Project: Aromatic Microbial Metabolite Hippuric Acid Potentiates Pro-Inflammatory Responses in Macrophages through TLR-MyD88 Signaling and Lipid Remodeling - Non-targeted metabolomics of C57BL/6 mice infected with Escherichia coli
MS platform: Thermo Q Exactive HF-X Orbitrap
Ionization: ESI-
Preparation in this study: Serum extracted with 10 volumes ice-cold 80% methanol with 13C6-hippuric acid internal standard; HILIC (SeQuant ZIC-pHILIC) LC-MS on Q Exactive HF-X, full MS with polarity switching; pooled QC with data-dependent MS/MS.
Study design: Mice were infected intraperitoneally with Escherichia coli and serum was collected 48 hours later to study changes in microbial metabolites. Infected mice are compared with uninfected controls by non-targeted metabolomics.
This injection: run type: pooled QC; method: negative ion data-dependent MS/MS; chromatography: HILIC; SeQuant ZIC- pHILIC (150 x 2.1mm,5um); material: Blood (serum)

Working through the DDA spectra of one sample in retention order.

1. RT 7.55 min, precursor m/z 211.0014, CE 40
62.9637  1
78.9591  31 "O3P-"
96.9697  10 "H2O4P-"
120.9697  10 "C2H2O4P- (C3H6O3 lost)"
211.0016  100 "precursor"
Interpretation: Likely formula C5H9O7P ([M-H]-, ion C5H8O7P-). (p = 0.99).
Candidates for C5H9O7P [M-H]-, with the chance of each: O=P1(O)OC2OCC(O)C(O)C2O1 23% | O=P1(O)OC2OC(CO)C(O)C2O1 16% | other 61%

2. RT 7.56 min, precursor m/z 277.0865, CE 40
66.8879  4
116.9287  7
118.9265  5
121.0286  4
128.0355  100 "C5H6NO3-"
148.0435  35 "C5H10NO2S-"
166.0538  4 "C5H12NO3S-"
167.0829  9 "C8H11N2O2-"
214.9153  7
230.2165  4
240.9096  6
241.0651  8 "C10H13N2O3S- (2 H2O lost)"
258.9218  16
259.0768  20 "C10H15N2O4S- (H2O lost)"
270.0387  4
277.0865  15 "precursor"
Interpretation: The ion is C10H17N2O5S-. (p = 1.00)

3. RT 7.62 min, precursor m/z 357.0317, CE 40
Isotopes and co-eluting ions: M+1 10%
96.0205  4 "C3H2N3O-"
124.0153  20 "C4H2N3O2-"
167.0212  100 "C5H3N4O3-"
357.0327  3 "precursor"
Interpretation: The ion is C10H6N8NaO6-. Another ion of the same compound would help confirm this. (p = 0.96)

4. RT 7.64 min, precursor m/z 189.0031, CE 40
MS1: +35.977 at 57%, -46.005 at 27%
69.0094  10 "C2HN2O-"
90.9915  5 "C2N2NaO- (C3H2N2O2 lost)"
96.0205  14 "C3H2N3O- (C2NNaO2 lost)"
123.0074  22 "C4HN3O2-•"
127.0767  7
143.0725  4
143.8900  4
161.0086  16 "C4H2N4NaO2- (CO lost)"
166.0133  100
171.0664  3
189.0033  40 "precursor"
Interpretation: The ion is C5H2N4NaO3-. Another ion of the same compound would help confirm this. (p = 0.97)

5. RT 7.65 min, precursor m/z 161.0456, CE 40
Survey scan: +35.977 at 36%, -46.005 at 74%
59.0136  100 "C2H3O2-"
60.9931  34 "CHO3-"
71.0138  67 "C3H3O2- (C3H6O3 lost)"
73.0292  31 "C3H5O2- (C3H4O3 lost)"
85.0294  73 "C4H5O2- (C2H4O3 lost)"
87.0085  55 "C3H3O3- (C3H6O2 lost)"
89.0247  27 "C3H5O3- (C3H4O2 lost)"
99.0450  52 "C5H7O2- (CH2O3 lost)"
115.9206  86
116.9291  39
141.8857  24
143.0354  82 "C6H7O4- (H2O lost)"
143.8895  61
161.0465  55 "precursor"
Interpretation: The ion is C6H9O5-. (p = 1.00)

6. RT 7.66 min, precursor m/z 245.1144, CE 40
78.9591  14
116.0717  76 "C5H10NO2-"
128.0354  100 "C5H6NO3-"
152.9957  10
161.1012  4
166.1888  4
209.0923  8 "C10H13N2O3- (2 H2O lost)"
227.1031  10 "C10H15N2O4- (H2O lost)"
232.1632  4
245.1157  14 "precursor"
Interpretation: The ion is C10H17N2O5-. Class: Carboxylic acids and derivatives. (p = 1.00)

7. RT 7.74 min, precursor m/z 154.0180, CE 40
50.0744  1
53.9473  2
79.9574  32
80.9652  3 "HO3S- (C3H7NO lost)"
85.0043  6
88.0000  1
127.0264  12
154.0181  100 "precursor"
Interpretation: Likely formula C3H9NO4S ([M-H]-, ion C3H8NO4S-). (p = 0.97).
Candidates for C3H9NO4S [M-H]-, with the chance of each: 2-hydroxyethyl(methyl)sulfamic acid, CN(CCO)S(=O)(=O)O 6% | 2-[hydroxy(methyl)amino]ethanesulfonic acid, CN(O)CCS(=O)(=O)O 4% | 3-amino-2-hydroxypropane-1-sulfonic acid, NCC(O)CS(=O)(=O)O 3% | other 87%

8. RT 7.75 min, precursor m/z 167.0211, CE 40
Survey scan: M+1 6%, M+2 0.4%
69.0094  6 "C2HN2O- (C3H2N2O2 lost)"
96.0204  11 "C3H2N3O- (C2HNO2 lost)"
97.0043  2 "C3HN2O2- (C2H2N2O lost)"
124.0152  59 "C4H2N3O2- (HNCO lost)"
167.0212  100 "precursor"
Interpretation: The ion is C5H3N4O3-. (p = 1.00)

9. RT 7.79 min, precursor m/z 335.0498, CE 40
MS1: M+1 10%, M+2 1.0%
96.0203  4
124.0152  20 "C4H2N3O2-"
167.0212  100 "C5H3N4O3-"
Interpretation: The ion is C10H7N8O6-. (p = 0.95)

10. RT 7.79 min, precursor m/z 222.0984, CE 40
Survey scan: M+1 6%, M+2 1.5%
57.0344  19 "C3H5O-"
58.0059  16
59.0136  8 "C2H3O2-"
59.9851  3
60.9930  100 "CHO3-"
70.0030  4
73.0295  28 "C3H5O2-"
87.0086  4 "C3H3O3-"
98.9240  3
101.0244  56 "C4H5O3-"
102.0323  7
130.0510  6 "C5H8NO3- (C3H8O3 lost)"
Interpretation: Best formula C8H17NO6 as [M-H]-; not identified further.

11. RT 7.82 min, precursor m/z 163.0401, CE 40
50.9333  3
59.0137  6 "C2H3O2-"
71.0140  6 "C3H3O2- (C6H4O lost)"
89.0427  3
101.0245  17
113.0245  6 "C5H5O3- (C4H2 lost)"
116.9207  26
119.0502  100 "C8H7O- (CO2 lost)"
133.0659  10
145.8916  7
147.0297  4
163.0399  20 "precursor"
Interpretation: Likely formula C9H8O3 ([M-H]-, ion C9H7O3-). (p = 1.00)

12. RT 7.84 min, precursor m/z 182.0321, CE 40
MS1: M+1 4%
52.0767  3
69.0095  37 "C2HN2O-"
72.0091  4 "C2H2NO2-"
74.0131  5
90.9240  5
96.0204  69 "C3H2N3O- (C2H2N2O2 lost)"
111.0311  8
112.0154  8 "C3H2N3O2- (C2H2N2O lost)"
119.0505  14
121.0562  13
139.0263  100 "C4H3N4O2- (HNCO lost)"
165.0454  35
167.0221  4
177.9798  4
182.0323  16 "precursor"
Interpretation: Likely formula C5H5N5O3 ([M-H]-, ion C5H4N5O3-). (p = 0.96).
Candidates for C5H5N5O3 [M-H]-, with the chance of each: Spiroiminodihydantoin, NC1=NC2(NC(=O)NC2=O)C(=O)N1 21% | 5-amino-3,7-dihydropurine-2,6,8-trione, NC12NC(=O)N=C1NC(=O)NC2=O 9% | 2-amino-4-hydroxy-1,9-dihydropurine-6,8-dione, NC1=NC2(O)NC(=O)N=C2C(=O)N1 6% | other 64%

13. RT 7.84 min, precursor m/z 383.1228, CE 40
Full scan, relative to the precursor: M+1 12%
58.9915  4
72.0091  9 "C2H2NO2-"
74.9394  5
93.0344  5 "C6H5O-"
93.9531  5
119.0506  22 "C8H7O-"
120.8776  5
163.0401  29 "C9H7O3-"
180.0667  100 "C9H10NO3-"
202.0496  30
231.8464  7
296.0999  4
383.1228  55 "precursor"
Interpretation: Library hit: Tyrosine; C9H11NO3; [2M+Na-2H]-; NC(Cc1ccc(O)cc1)C(=O)O.

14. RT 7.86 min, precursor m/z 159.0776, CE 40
58.0299  9 "C2H4NO-"
73.0295  10 "C3H5O2- (C3H6N2O lost)"
74.0247  8 "C2H4NO2- (C4H7NO lost)"
82.0301  9 "C4H4NO- (C2H7NO2 lost)"
84.0452  13 "C4H6NO- (C2H5NO2 lost)"
97.0660  17
110.0659  8
111.0562  12 "C5H7N2O- (CH4O2 lost)"
115.0767  73
115.0874  24 "C5H11N2O- (CO2 lost)"
115.9453  11
128.0358  15 "C5H6NO3- (CH5N lost)"
141.0670  100 "C6H9N2O2- (H2O lost)"
141.8909  9
154.0642  10
159.0784  30 "precursor"
Interpretation: Likely formula C6H12N2O3 ([M-H]-, ion C6H11N2O3-). (p = 0.97).
Candidates for C6H12N2O3 [M-H]-, with the chance of each: N5-methylglutamine, CNC(=O)CCC(N)C(=O)O 35% | other 65%

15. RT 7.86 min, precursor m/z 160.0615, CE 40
59.0137  57 "C2H3O2-"
66.0349  18 "C4H4N- (C2H6O4 lost)"
68.0505  52 "C4H6N- (C2H4O4 lost)"
113.9261  32
160.0616  100 "precursor"
Interpretation: The ion is C6H10NO4-. (p = 0.93)

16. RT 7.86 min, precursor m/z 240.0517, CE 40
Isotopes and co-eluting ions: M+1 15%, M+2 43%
109.0295  47 "C6H5O2-"
117.9298  6
153.0191  20 "C7H5O4- (C3H5NO2 lost)"
161.8949  8
162.8937  9
166.0512  19 "C8H8NO3- (C2H2O3 lost)"
178.0510  100 "C9H8NO3- (CH2O3 lost)"
180.0663  36
196.0611  13 "C9H10NO4- (CO2 lost)"
210.0412  11 "C9H8NO5- (CH2O lost)"
221.8613  6
222.8607  9
224.0286  6
240.0519  40 "precursor"
Interpretation: Likely formula C10H11NO6 ([M-H]-, ion C10H10NO6-). (p = 1.00).
Candidates for C10H11NO6 [M-H]-, with the chance of each: N-(2,3-Dihydroxybenzoyl)-serine, O=C(NC(CO)C(=O)O)c1cccc(O)c1O 38% | 2-[(3,5-dihydroxybenzoyl)amino]-3-hydroxypropanoic acid, O=C(NC(CO)C(=O)O)c1cc(O)cc(O)c1 5% | 2-[(3,4-dihydroxybenzoyl)amino]-3-hydroxypropanoic acid, O=C(NC(CO)C(=O)O)c1ccc(O)c(O)c1 3% | other 54%

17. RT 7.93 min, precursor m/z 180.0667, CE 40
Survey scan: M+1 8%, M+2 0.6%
72.0091  21 "C2H2NO2-"
74.0247  2 "C2H4NO2-"
93.0345  17 "C6H5O- (C3H5NO2 lost)"
106.0424  3
119.0502  52 "C8H7O- (CH3NO2 lost)"
136.0768  3 "C8H10NO- (CO2 lost)"
163.0402  73 "C9H7O3- (NH3 lost)"
180.0667  100 "precursor"
Interpretation: Tyrosine, C9H11NO3, [M-H]-, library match (level 2). SMILES NC(Cc1ccc(O)cc1)C(=O)O Alternative with the same formula: 3-Hydroxyphenylalanine (NC(Cc1cccc(O)c1)C(=O)O). Co-elutes with 16, which gives this ion as a fragment: possibly formed in the source.

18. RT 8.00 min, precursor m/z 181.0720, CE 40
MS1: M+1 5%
55.0187  2 "C3H3O-"
57.0344  2 "C3H5O-"
59.0137  57 "C2H3O2-"
71.0139  58 "C3H3O2-"
72.0091  2
73.0295  23 "C3H5O2-"
78.9590  4
83.0138  4 "C4H3O2- (C2H10O4 lost)"
85.0296  13 "C4H5O2- (C2H8O4 lost)"
89.0245  47 "C3H5O3- (C3H8O3 lost)"
97.0296  5 "C5H5O2- (CH8O4 lost)"
101.0244  49 "C4H5O3- (C2H8O3 lost)"
113.0245  7 "C5H5O3- (CH8O3 lost)"
115.0400  4 "C5H7O3- (CH6O3 lost)"
119.0349  8 "C4H7O4- (C2H6O2 lost)"
120.0534  7
131.0348  2 "C5H7O4- (CH6O2 lost)"
163.0614  5 "C6H11O5- (H2O lost)"
164.0432  7
181.0717  100 "precursor"
Interpretation: C6H14O6, [M-H]-: Mannitol or an isomer (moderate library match). OCC(O)C(O)C(O)C(O)CO

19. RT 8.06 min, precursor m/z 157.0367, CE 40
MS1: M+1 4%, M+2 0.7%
71.0252  21 "C2H3N2O- (C2H2N2O2 lost)"
78.9589  18
97.0044  100 "C3HN2O2- (CH4N2O lost)"
114.0308  92 "C3H4N3O2- (HNCO lost)"
157.0372  8 "precursor"
Interpretation: Allantoin, NC(=O)NC1N=C(O)N=C1O; C4H6N4O3, [M-H]-. No standard was run. (p = 0.96).
Candidates for C4H6N4O3 [M-H]-, with the chance of each: Allantoin, NC(=O)NC1N=C(O)N=C1O 96% | other 4%

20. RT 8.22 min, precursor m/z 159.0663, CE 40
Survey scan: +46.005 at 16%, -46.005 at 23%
54.0114  14
59.0136  27 "C2H3O2-"
62.9639  24
71.0137  21 "C3H3O2- (C4H8O2 lost)"
73.0294  14 "C3H5O2- (C4H6O2 lost)"
87.0452  33 "C4H7O2- (C3H4O2 lost)"
97.0657  61 "C6H9O- (CH2O3 lost)"
113.0976  14
115.0767  94 "C6H11O2- (CO2 lost)"
115.0844  20
159.0660  100 "precursor"
Interpretation: The ion is C7H11O4-. (p = 1.00)

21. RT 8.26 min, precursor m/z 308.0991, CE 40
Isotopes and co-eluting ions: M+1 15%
59.0138  4 "C2H3O2-"
87.0088  100 "C3H3O3-"
96.9694  4
98.0611  13 "C5H8NO-"
119.0348  5 "C4H7O4-"
170.0467  13 "C7H8NO4-"
308.0992  5 "precursor"
Interpretation: N-acetylneuraminate, C11H19NO9, [M-H]-, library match (level 2). SMILES CC(=O)NC1C(O)CC(O)(C(=O)O)OC1C(O)C(O)CO Could also be Aceneuramic acid (CC(=O)NC(C(O)CC(=O)C(=O)O)C(O)C(O)C(O)CO).

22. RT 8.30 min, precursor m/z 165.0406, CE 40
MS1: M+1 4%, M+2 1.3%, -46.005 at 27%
57.0343  3
59.0136  13 "C2H3O2-"
71.0138  7 "C3H3O2- (C2H6O4 lost)"
72.9930  6 "C2HO3- (C3H8O3 lost)"
75.0088  100 "C2H3O3- (C3H6O3 lost)"
87.0089  5 "C3H3O3- (C2H6O3 lost)"
99.0088  6 "C4H3O3- (CH6O3 lost)"
121.0295  11
129.0194  12 "C5H5O4- (2 H2O lost)"
147.0299  9 "C5H7O5- (H2O lost)"
149.0096  19
165.0407  74 "precursor"
Interpretation: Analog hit: Threonic acid | O=C(O)C(O)C(O)CO | [M-H]- | delta +30.0106 | +CH2O. So [M-H]- of C5H10O6. Treat the relationship as a lead only.

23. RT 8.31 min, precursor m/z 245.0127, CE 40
61.9881  3
79.9573  10
99.9258  3
106.0423  3
119.0503  33 "C8H7O-"
121.0659  48 "C8H9O-"
127.0210  6
150.0319  9
165.0557  67 "C9H9O3- (SO3 lost)"
180.9893  4
228.8093  4
245.0130  100 "precursor"
Interpretation: [M-H]- of C9H10O6S. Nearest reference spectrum 3-(3-Hydroxyphenyl)propionic acid sulfate, O=C(O)CCc1cccc(OS(=O)(=O)O)c1; the fit is partial, so an isomer is as likely.

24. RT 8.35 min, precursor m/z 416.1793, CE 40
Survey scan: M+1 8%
53.9377  8
113.0372  12
116.0718  23 "C5H10NO2-"
127.0514  17 "C5H7N2O2-"
129.1037  24 "C6H13N2O-"
141.0672  10 "C6H9N2O2-"
157.9786  10
166.0629  18 "C7H8N3O2-"
167.0467  10 "C7H7N2O3-"
173.0929  11 "C7H13N2O3-"
184.0735  28 "C7H10N3O3-"
186.1254  15 "C8H16N3O2-"
191.8855  9
398.1680  58 "C16H24N5O7- (H2O lost)"
416.1797  100 "precursor"
Interpretation: Likely formula C16H27N5O8 ([M-H]-, ion C16H26N5O8-). Class: Polypeptides. (p = 0.94).
Candidates for C16H27N5O8 [M-H]-, with the chance of each: CC(C)C(NC(=O)CNC(=O)CNC(=O)CNC(=O)C(N)CCC(=O)O)C(=O)O (in silico) 14% | other 86%

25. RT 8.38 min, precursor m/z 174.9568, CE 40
59.0137  10
71.0139  12
78.9591  46 "O3P- (CH5O3P lost)"
80.9169  6
87.0088  29
115.0038  39
156.9462  100 "CH3O5P2- (H2O lost)"
174.9570  23 "precursor"
Interpretation: Likely formula CH6O6P2 ([M-H]-, ion CH5O6P2-). (p = 0.96).
Candidates for CH6O6P2 [M-H]-, with the chance of each: Medronic acid, O=P(O)(O)CP(=O)(O)O 54% | [hydroxy(hydroxymethyl)phosphoryl]phosphonic acid, O=P(O)(O)P(=O)(O)CO 4% | other 42%
